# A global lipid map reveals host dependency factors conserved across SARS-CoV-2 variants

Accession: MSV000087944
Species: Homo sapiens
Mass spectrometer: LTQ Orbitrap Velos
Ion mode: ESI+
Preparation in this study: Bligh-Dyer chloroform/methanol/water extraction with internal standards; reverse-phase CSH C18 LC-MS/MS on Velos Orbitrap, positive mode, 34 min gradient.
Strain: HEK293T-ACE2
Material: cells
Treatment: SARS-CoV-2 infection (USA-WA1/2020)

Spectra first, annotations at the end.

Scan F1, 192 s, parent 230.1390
126.1279   100 C8H16N+ | 154.1230   65 C9H16NO+ | 230.1391   35 C11H20NO4+ (precursor) | 172.9560   10 | 131.0341   5 C5H7O4+ | 148.0608   3 | 103.0391   3 | 148.0395   2 | 98.0965   1 | 126.0911   1
Scan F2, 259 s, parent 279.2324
279.2325   100 C18H31O2+ (precursor) | 95.0856   33 C7H11+ | 109.1013   26 C8H13+ | 123.1170   23 C9H15+ | 137.1326   21 C10H17+ | 209.1542   9 C13H21O2+ | 261.2222   8 C18H29O+ | 173.1331   8 | 195.1384   7 C12H19O2+ | 151.1487   7 C11H19+
121.1015   6 C9H13+ | 223.1690   6 C14H23O2+ | 177.1278   5 C12H17O+ | 187.1481   5 | 181.1226   4 C11H17O2+ | 149.1327   4 C11H17+ | 135.1172   4 C10H15+ | 243.2109   4 C18H27+ | 107.0861   4 C8H11+ | 197.1277   3
191.1442   3 C13H19O+ | 163.1481   3 C12H19+
Scan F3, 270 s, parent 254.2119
155.1070   100 C9H15O2+ | 100.1122   59 C6H14N+ | 254.2127   34 C15H28NO2+ (precursor) | 137.0964   9 C9H13O+ | 95.0856   4 C7H11+ | 119.0856   4 | 109.1013   2 | 93.0700   1
Scan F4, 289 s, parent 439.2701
193.1230   100 C12H17O2+ | 147.1173   59 C11H15+ | 175.1123   55 C12H15O+ | 439.2704   54 C24H39O7+ (precursor) | 211.1336   52 C12H19O3+ | 111.0443   27 C6H7O2+ | 129.0550   24 C6H9O3+ | 165.1280   15 C11H17O+ | 421.2596   14 C24H37O6+ | 311.2227   14 C18H31O4+
101.0600   11 C5H9O2+ | 109.0650   11 C7H9O+ | 321.1707   7 C18H25O5+ | 119.0858   7 C9H11+ | 403.2491   6 C24H35O5+ | 131.0859   6 C10H11+ | 149.0965   6 C10H13O+ | 105.0701   6 C8H9+ | 127.0757   5 C7H11O2+ | 157.1016   5 C12H13+
229.1439   5 C12H21O4+ | 133.1016   5 C10H13+
Scan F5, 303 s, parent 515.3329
103.0392   100 C4H7O3+ | 133.0867   19 C6H13O3+ | 227.2017   16 C14H27O2+ | 147.0661   9 C6H11O4+ | 104.0419   7 | 177.1122   6 C8H17O4+ | 450.2806   3 | 228.2034   3 | 113.1322   3 | 513.7344   3
378.8996   2 | 152.1022   2 | 330.9872   2 | 205.1010   2 | 401.4875   2 | 433.4849   2
Scan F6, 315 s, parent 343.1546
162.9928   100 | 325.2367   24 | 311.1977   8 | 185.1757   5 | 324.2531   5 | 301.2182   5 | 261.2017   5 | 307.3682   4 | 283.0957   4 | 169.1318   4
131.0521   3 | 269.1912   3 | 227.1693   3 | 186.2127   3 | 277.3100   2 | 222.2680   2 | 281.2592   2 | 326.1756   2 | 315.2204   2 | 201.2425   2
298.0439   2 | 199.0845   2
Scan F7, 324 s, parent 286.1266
105.0700   100 C8H9+ | 286.1267   64 C17H20NOS+ (precursor) | 182.0639   57 C9H12NOS+ | 208.0796   13 C11H14NOS+ | 213.0740   3 | 258.1314   1
Scan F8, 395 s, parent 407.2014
105.0337   100 C7H5O+ | 407.2016   82 C29H27O2+ (precursor) | 105.0701   68 C8H9+ | 303.1388   53 C21H19O2+ | 251.1075   8 C17H15O2+ | 329.1546   7 C23H21O2+ | 225.0919   3
Scan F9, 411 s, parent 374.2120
105.0700   100 C8H9+ | 270.1496   39 C17H20NO2+ | 166.0867   39 C9H12NO2+ | 296.1652   4 C19H22NO2+ | 192.1025   3
Scan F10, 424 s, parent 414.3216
254.2485   100 C16H32NO+ | 271.1545   99 C14H23O5+ | 325.3214   69 | 165.0915   65 C10H13O2+ | 121.0651   57 C8H9O+ | 133.0858   30 | 209.1180   28 C12H17O3+ | 291.2328   17 | 147.0805   16 C10H11O+ | 183.1012   12 C10H15O3+
167.9948   10 | 263.0571   8 | 147.0080   8 | 264.1610   8 | 263.9831   8 | 358.7915   7 | 252.2518   7 | 375.9019   7 | 101.0300   7 | 370.4196   7
106.1013   7 | 298.3496   7
Scan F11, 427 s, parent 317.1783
215.1107   100 C11H19O2S+ | 113.0422   56 C6H9S+ | 239.1071   10 | 159.0481   4 C7H11O2S+ | 105.0702   4 C8H9+ | 103.0541   3 | 289.8672   2 | 100.0516   1 | 163.0945   1 | 247.9757   1
188.8776   1 | 119.8397   1 | 302.8541   1
Scan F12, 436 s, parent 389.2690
255.2117   100 C19H27+ | 173.1331   94 C13H17+ | 159.1174   19 C12H15+ | 109.1014   16 C8H13+ | 133.1015   15 C10H13+ | 185.1331   9 C14H17+ | 213.1644   5 C16H21+ | 147.1174   4 | 131.0859   3 | 199.1491   2
269.2140   2 | 95.0857   2 | 327.2346   2 | 389.2644   2 | 132.1387   1 | 117.0699   1 | 301.2177   1 | 135.1176   1 | 283.2057   1 | 173.1106   1
265.1964   1
Scan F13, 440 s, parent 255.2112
255.2102   100 C19H27+ (precursor) | 173.1329   32 C13H17+ | 159.1173   26 C12H15+ | 185.1329   20 C14H17+ | 199.1490   15 C15H19+ | 213.1645   12 C16H21+ | 109.1014   8 C8H13+ | 133.1011   7 C10H13+ | 171.1173   7 C13H15+ | 97.1011   6 C7H13+
131.0852   3 C10H11+ | 95.0852   3 C7H11+ | 147.1166   3 C11H15+ | 143.0852   2 C11H11+ | 117.0693   2 C9H9+ | 157.1008   2 C12H13+ | 135.1161   2 | 187.1477   2 C14H19+ | 247.9714   1
Scan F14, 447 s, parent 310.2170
211.1125   100 C15H15O+ | 310.2174   40 C21H28NO+ (precursor) | 100.1123   23 C6H14N+ | 133.0652   13 C9H9O+ | 112.1123   1 | 211.1424   1
Scan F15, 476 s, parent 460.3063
173.1330   100 C13H17+ | 327.2328   49 C22H31O2+ | 116.0708   33 C5H10NO2+ | 255.2116   12 C19H27+ | 185.1332   8 C14H17+ | 178.1079   5 C7H16NO4+ | 141.0916   3 | 265.1962   3 | 159.1172   2
Scan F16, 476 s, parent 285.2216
243.1748   100 C17H23O+ | 285.2220   32 C20H29O+ (precursor) | 147.1171   16 C11H15+ | 97.0649   13 C6H9O+ | 187.1487   8 C14H19+ | 145.1015   7 C11H13+ | 133.1014   7 C10H13+ | 165.1278   5 C11H17O+ | 91.0542   4 C7H7+ | 225.1643   3
267.2113   3 | 121.1014   2 | 105.0699   2 | 117.0701   2 | 131.0856   1 | 107.0857   1 | 159.1172   1 | 173.1331   1 | 109.0649   1 | 163.1122   1
95.0856   1 | 143.0857   1
Scan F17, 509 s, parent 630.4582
613.4329   100 C34H61O9+ | 257.1757   75 C14H25O4+ | 301.2020   31 C16H29O5+ | 231.1599   18 C12H23O4+ | 339.2542   18 C20H35O4+ | 513.3440   16 C28H49O8+ | 295.2278   12 C18H31O3+ | 213.1493   9 C12H21O3+ | 569.4067   9 C32H57O8+ | 239.1650   5 C14H23O3+
277.2170   4 C18H29O2+ | 167.1436   3 | 495.3328   3 | 149.1330   3 | 551.3966   3 | 595.4228   3 | 469.3179   2 | 451.3058   2 | 357.2641   1 | 195.1387   1
Scan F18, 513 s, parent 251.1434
251.1436   100 C18H19O+ (precursor) | 105.0700   45 C8H9+ | 173.0966   2 | 153.0704   1 | 233.0368   1 | 147.0810   1 | 233.1333   1
Scan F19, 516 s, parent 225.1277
147.0807   100 C10H11O+ | 225.1281   79 C16H17O+ (precursor) | 105.0700   19 C8H9+ | 146.0686   2 | 147.1015   1 | 145.0652   1
Scan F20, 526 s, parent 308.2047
308.2051   100 C18H30NOS+ (precursor) | 182.0639   82 C9H12NOS+ | 129.0733   2 | 171.1206   1 | 182.0349   1 | 280.2094   1
Scan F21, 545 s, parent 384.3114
202.1443   100 C10H20NO3+ | 184.1337   22 C10H18NO2+ | 227.2011   13 C14H27O2+ | 120.0657   7 C4H10NO3+ | 102.0551   4 C4H8NO2+
Scan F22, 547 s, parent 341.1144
259.0364   100 C13H11N2S2+ | 341.1148   40 C19H21N2S2+ (precursor) | 175.1360   17 C12H17N+• | 206.1004   8 C12H16NS+ | 308.1349   2 | 136.0219   1 | 93.0573   1
Scan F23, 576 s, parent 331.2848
269.2481   100 C17H33O2+ | 261.1645   14 | 259.2420   10 C19H31+ | 247.1494   7 | 142.8643   7 | 183.1170   5 | 217.0573   5 | 150.9938   4 | 125.8656   4 | 131.0858   4 C10H11+
163.0608   4
Scan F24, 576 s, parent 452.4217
452.4224   100 C27H54N3O2+ (precursor) | 379.3329   62 C23H43N2O2+ | 308.2958   54 C20H38NO+ | 100.1123   47 C6H14N+ | 434.4118   46 C27H52N3O+ | 424.4273   14 C26H54N3O+ | 406.4166   5 C26H52N3+ | 170.1658   5 C9H20N3+ | 280.3009   4 C19H38N+ | 351.3380   3 C22H43N2O+
434.3048   1 | 298.3126   1
Scan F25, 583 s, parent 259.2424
259.2463   100 | 135.1171   33 C10H15+ | 149.1329   17 C11H17+ | 177.1641   13 C13H21+ | 125.1329   12 C9H17+ | 203.1801   9 C15H23+ | 109.1014   8 C8H13+ | 163.1484   8 C12H19+ | 123.1170   6 C9H15+ | 95.0855   4 C7H11+
175.1489   4 C13H19+ | 189.1640   4 C14H21+ | 161.1335   3 C12H17+ | 121.1016   3 C9H13+ | 133.1017   3 C10H13+ | 97.1014   2 C7H13+ | 107.0859   2 C8H11+ | 137.1328   2 C10H17+ | 147.1183   2 | 111.1171   2 C8H15+
151.1490   1 C11H19+

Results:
F1 (230.1390): The ion is C11H20NO4+.
F2 (279.2324): The ion is C18H31O2+. Confidence 1.00.
F3 (254.2119): The ion is C15H28NO2+. Confidence 0.99.
F4 (439.2701): The ion is C24H39O7+. Confidence 0.96.
F5 (515.3329): The ion is C26H47N2O8+. Another ion of the same compound would help confirm this. Confidence 0.91.
F6 (343.1546): Unknown.
F7 (286.1266): Likely formula C17H19NOS ([M+H]+, ion C17H20NOS+). Class: Benzene and substituted derivatives. Confidence 0.94.
F8 (407.2014): Likely formula C29H26O2 ([M+H]+, ion C29H27O2+).
F9 (374.2120): The ion is C25H28NO2+. Confidence 0.98.
F10 (414.3216): The ion is C23H44NO5+.
F11 (317.1783): Likely formula C16H28O4S ([M+H]+, ion C16H29O4S+). Confidence 0.72.
F12 (389.2690): Likely formula C24H36O4 ([M+H]+, ion C24H37O4+). Confidence 0.99.
Possible structures for C24H36O4 [M+H]+ (probability): CC(C)c1ccc2c(c1)CCC1C(C)(C(=O)OCCOCCO)CCCC21C (0.48); CC(C)c1ccc2c(c1)CCC1CC(C)(C(=O)OCCOCCO)CCC21C (0.10); other (0.42)
F13 (255.2112): The ion is C19H27+.
F14 (310.2170): Likely formula C21H27NO ([M+H]+, ion C21H28NO+). Confidence 0.94.
F15 (460.3063): The ion is C27H42NO5+.
F16 (285.2216): The ion is C20H29O+. Confidence 0.99.
F17 (630.4582): Formula only (level 4): C34H60O9, [M+NH4]+.
F18 (251.1434): The ion is C18H19O+. Confidence 0.98.
F19 (225.1277): The ion is C16H17O+.
F20 (308.2047): Ion formula probably C18H30NOS+. Confidence 0.68.
F21 (384.3114): The ion is C22H42NO4+. Confidence 0.98.
F22 (341.1144): Likely formula C19H20N2S2 ([M+H]+, ion C19H21N2S2+). Class: Benzothiazoles.
Possible structures for C19H20N2S2 [M+H]+ (probability): c1ccc2sc(Sc3ccc(NC4CCCCC4)cc3)nc2c1 (in silico) (0.16); other (0.84)
F23 (331.2848): The ion is C19H39O4+.
Possible structures for C19H38O4 [M+H]+ (probability): 2-(2-hydroxyethoxy)ethyl pentadecanoate, CCCCCCCCCCCCCCC(=O)OCCOCCO (0.17); other (0.83)
F24 (452.4217): The ion is C27H54N3O2+.
F25 (259.2424): The ion is C19H31+. Confidence 1.00.
